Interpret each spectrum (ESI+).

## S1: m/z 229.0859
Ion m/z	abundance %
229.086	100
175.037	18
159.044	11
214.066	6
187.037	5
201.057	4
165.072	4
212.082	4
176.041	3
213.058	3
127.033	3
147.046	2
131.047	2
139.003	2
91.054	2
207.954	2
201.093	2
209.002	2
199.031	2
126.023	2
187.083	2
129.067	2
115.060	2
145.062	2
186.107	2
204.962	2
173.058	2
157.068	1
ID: Ion formula C14H13O3+; adduct and structure open. Confidence 0.99. Observed at 2.2 min.
Chance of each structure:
- 9% 2-prop-1-en-2-yl-2,3-dihydrofuro[2,3-g]chromen-6-one, C=C(C)C1Cc2cc3oc(=O)ccc3cc2O1 as [M+H]+
- 8% Marmesin, CC(C)(O)C1Cc2cc3ccc(=O)oc3cc2O1 as [M+H-H2O]+
- 83% other

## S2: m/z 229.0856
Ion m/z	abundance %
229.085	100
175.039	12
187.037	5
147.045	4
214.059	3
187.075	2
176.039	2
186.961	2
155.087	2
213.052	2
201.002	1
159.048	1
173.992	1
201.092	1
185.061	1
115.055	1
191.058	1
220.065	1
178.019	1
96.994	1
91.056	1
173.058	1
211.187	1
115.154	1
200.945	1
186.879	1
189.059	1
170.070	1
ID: Ion formula C14H13O3+; adduct and structure open. Likely class: Coumarins and derivatives. Confidence 0.99. Observed at 1.0 min.
Chance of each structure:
- 11% angenomalin, C=C(C)C1Cc2c(ccc3ccc(=O)oc23)O1 as [M+H]+
- 10% 2-prop-1-en-2-yl-2,3-dihydrofuro[2,3-g]chromen-6-one, C=C(C)C1Cc2cc3oc(=O)ccc3cc2O1 as [M+H]+
- 10% Marmesin, CC(C)(O)C1Cc2cc3ccc(=O)oc3cc2O1 as [M+H-H2O]+
- 69% other

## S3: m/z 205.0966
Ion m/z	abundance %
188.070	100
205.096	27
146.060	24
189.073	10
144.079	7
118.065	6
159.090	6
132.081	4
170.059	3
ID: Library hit: Tryptophan; C11H12N2O2; [M+H]+; NC(Cc1c[nH]c2ccccc12)C(=O)O. Alternative with the same formula: O=C(O)CNCc1c[nH]c2ccccc12. Compound class: Indoles and derivatives. Observed at 1.3 min.

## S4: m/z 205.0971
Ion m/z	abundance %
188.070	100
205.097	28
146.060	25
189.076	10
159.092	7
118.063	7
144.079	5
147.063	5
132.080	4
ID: [M+H]+ of Tryptophan (C11H12N2O2); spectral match. NC(Cc1c[nH]c2ccccc12)C(=O)O Ambiguous: O=C(O)CNCc1c[nH]c2ccccc12 fits too. Belongs to Indoles and derivatives. Observed at 1.3 min.

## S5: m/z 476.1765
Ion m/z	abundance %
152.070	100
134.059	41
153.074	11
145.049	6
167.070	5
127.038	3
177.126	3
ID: Ion formula C20H30NO12+; adduct and structure open. Confidence 1.00. Observed at 1.9 min.

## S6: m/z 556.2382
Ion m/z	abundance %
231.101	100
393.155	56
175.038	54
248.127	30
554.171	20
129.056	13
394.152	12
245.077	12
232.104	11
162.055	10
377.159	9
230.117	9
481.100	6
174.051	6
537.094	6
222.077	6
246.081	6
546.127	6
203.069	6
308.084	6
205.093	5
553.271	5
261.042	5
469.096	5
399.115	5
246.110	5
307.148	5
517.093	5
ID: Ion formula C26H38NO12+; adduct and structure open. Confidence 0.94. Observed at 2.9 min.

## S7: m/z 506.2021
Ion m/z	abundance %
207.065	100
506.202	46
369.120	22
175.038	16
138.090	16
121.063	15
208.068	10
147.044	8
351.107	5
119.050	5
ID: C25H32NO10+; most likely C25H31NO10 as [M+H]+. No structure assigned. Confidence 0.98. Observed at 2.2 min.
Chance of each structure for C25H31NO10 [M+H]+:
- 19% COc1cc(C=CC(=O)OCC2OC(Oc3ccc(CCN)cc3)C(O)C(O)C2O)cc(OC)c1O (in silico)
- 81% other

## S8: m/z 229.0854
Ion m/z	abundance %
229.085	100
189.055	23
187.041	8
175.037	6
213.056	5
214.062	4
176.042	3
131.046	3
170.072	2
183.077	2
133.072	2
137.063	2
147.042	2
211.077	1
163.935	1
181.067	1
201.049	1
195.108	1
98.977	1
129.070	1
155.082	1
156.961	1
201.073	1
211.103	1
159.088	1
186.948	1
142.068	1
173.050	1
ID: Ion formula C14H13O3+; adduct and structure open. Likely class: Coumarins and derivatives. Confidence 0.99. Observed at 3.0 min.

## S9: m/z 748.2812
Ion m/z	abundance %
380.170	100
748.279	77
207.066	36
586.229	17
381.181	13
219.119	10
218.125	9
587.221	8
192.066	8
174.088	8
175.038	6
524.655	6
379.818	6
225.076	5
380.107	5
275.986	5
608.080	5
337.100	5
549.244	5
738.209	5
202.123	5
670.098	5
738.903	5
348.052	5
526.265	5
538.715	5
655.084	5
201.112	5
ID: Unknown. Observed at 2.1 min.

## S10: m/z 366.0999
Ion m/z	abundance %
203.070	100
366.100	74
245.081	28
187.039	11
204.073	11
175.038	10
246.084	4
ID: Ion formula C17H20NO6S+; adduct and structure open. Likely class: Coumarins and derivatives. Confidence 0.98. Observed at 2.4 min.

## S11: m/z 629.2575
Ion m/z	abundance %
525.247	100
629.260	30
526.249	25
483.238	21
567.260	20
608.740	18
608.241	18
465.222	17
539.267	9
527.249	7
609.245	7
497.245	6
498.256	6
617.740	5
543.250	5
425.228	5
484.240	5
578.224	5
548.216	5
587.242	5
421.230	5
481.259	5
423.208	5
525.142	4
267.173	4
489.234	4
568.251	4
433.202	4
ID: C31H42NaO12+; most likely C31H42O12 as [M+Na]+. No structure assigned. Confidence 0.92. Observed at 3.7 min.

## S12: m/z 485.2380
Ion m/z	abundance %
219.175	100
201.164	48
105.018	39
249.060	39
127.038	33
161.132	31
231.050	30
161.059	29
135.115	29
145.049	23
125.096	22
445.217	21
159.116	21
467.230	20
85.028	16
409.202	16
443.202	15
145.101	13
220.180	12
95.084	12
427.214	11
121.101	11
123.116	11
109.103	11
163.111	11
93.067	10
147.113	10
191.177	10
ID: Ion formula C24H37O10+; adduct and structure open. Confidence 0.99. Observed at 2.7 min.

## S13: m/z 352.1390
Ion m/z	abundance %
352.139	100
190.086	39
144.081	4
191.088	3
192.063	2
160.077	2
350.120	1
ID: C17H22NO7+; most likely C17H21NO7 as [M+H]+. No structure assigned. Likely class: Quinolines and derivatives. Confidence 0.94. Observed at 1.4 min.
Chance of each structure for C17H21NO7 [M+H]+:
- 9% Cn1c(=O)cc(COC2OC(CO)C(O)C(O)C2O)c2ccccc21 (in silico)
- 8% Cn1c(COC2OC(CO)C(O)C(O)C2O)cc(=O)c2ccccc21 (in silico)
- 83% other

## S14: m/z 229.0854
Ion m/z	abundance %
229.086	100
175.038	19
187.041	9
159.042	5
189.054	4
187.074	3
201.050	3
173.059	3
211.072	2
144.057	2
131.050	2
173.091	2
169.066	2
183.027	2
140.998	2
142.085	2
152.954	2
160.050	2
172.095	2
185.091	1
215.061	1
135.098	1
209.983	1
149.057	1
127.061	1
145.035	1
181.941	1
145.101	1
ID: Ion formula C14H13O3+; adduct and structure open. Confidence 1.00. Observed at 0.5 min.

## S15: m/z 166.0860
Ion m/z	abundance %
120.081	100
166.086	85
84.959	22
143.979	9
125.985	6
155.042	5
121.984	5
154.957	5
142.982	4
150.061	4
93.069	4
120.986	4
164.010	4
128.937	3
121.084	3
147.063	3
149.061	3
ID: C9H12NO2+; most likely C9H11NO2 as [M+H]+. No structure assigned. Confidence 0.93. Observed at 0.7 min.
Chance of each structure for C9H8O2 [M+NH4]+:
- 17% Cinnamic acid, O=C(O)C=Cc1ccccc1
- 83% other

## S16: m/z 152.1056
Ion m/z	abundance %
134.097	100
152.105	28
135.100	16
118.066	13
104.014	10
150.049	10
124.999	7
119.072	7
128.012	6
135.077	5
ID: C9H14NO+; most likely C9H13NO as [M+H]+. No structure assigned. Confidence 0.96. Observed at 0.7 min.
Chance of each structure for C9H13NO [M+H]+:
- 20% Halostachine, CNCC(O)c1ccccc1
- 6% 5-ethyl-2-pyridineethanol, CCc1ccc(CCO)nc1
- 4% Cathine, CC(N)C(O)c1ccccc1
- 70% other

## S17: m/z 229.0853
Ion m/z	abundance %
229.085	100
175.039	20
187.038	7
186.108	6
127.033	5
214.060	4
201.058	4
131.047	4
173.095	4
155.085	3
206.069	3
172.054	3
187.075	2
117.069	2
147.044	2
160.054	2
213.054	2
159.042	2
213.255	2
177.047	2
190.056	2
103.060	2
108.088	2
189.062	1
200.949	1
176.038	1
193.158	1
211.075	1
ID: Ion formula C14H13O3+; adduct and structure open. Likely class: Coumarins and derivatives. Confidence 0.99. Observed at 2.2 min.
Chance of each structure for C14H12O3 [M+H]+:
- 13% angenomalin, C=C(C)C1Cc2c(ccc3ccc(=O)oc23)O1
- 8% 2-prop-1-en-2-yl-2,3-dihydrofuro[2,3-g]chromen-6-one, C=C(C)C1Cc2cc3oc(=O)ccc3cc2O1
- 79% other

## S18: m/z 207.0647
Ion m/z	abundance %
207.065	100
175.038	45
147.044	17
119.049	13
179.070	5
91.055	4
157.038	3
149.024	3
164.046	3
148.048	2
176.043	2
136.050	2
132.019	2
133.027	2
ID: Ion formula C11H11O4+; adduct and structure open. Likely class: Cinnamic acids and derivatives. Possibly formed in the source. Confidence 1.00. Observed at 2.8 min.

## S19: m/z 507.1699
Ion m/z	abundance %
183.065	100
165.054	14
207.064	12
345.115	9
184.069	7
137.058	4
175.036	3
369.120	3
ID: C21H31O14+; most likely C21H30O14 as [M+H]+. No structure assigned. Likely class: Organooxygen compounds. Confidence 0.97. Observed at 2.0 min.

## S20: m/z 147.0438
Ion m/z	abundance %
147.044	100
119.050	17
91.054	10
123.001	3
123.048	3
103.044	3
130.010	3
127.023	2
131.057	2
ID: Ion formula C9H7O2+; adduct and structure open. Confidence 0.99. Observed at 1.1 min.

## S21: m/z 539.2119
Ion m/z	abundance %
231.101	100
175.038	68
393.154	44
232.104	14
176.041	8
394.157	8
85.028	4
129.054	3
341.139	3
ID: C26H35O12+; most likely C26H34O12 as [M+H]+. No structure assigned. Likely class: Coumarins and derivatives. Confidence 0.96. Observed at 2.8 min.
Chance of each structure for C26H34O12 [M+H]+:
- 18% CC(C)=CCc1c(OC2OC(COC3OC(C)C(O)C(O)C3O)C(O)C(O)C2O)ccc2ccc(=O)oc12 (in silico)
- 82% other

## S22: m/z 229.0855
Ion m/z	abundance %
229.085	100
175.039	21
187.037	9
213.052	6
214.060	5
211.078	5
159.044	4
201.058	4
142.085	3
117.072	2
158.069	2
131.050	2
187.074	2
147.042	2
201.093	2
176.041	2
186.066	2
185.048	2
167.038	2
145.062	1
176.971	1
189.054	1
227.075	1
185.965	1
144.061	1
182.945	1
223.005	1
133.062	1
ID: C14H13O3+; most likely C14H12O3 as [M+H]+. No structure assigned. Confidence 0.94. Observed at 0.5 min.
Chance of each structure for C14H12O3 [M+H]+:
- 19% Seselin, CC1(C)C=Cc2c(ccc3ccc(=O)oc23)O1
- 11% Xanthyletin, CC1(C)C=Cc2cc3ccc(=O)oc3cc2O1
- 70% other

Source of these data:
Species: Citrus sinensis
MS platform: maXis 4G
Preparation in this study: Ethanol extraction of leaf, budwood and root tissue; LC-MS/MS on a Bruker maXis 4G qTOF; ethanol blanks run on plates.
Sample metadata: disease rating: 3.5; strain: Valencia scion; extract: ethanol; genotype: rootstock Swingle; setting: orchard grove; material: Roots
Dataset: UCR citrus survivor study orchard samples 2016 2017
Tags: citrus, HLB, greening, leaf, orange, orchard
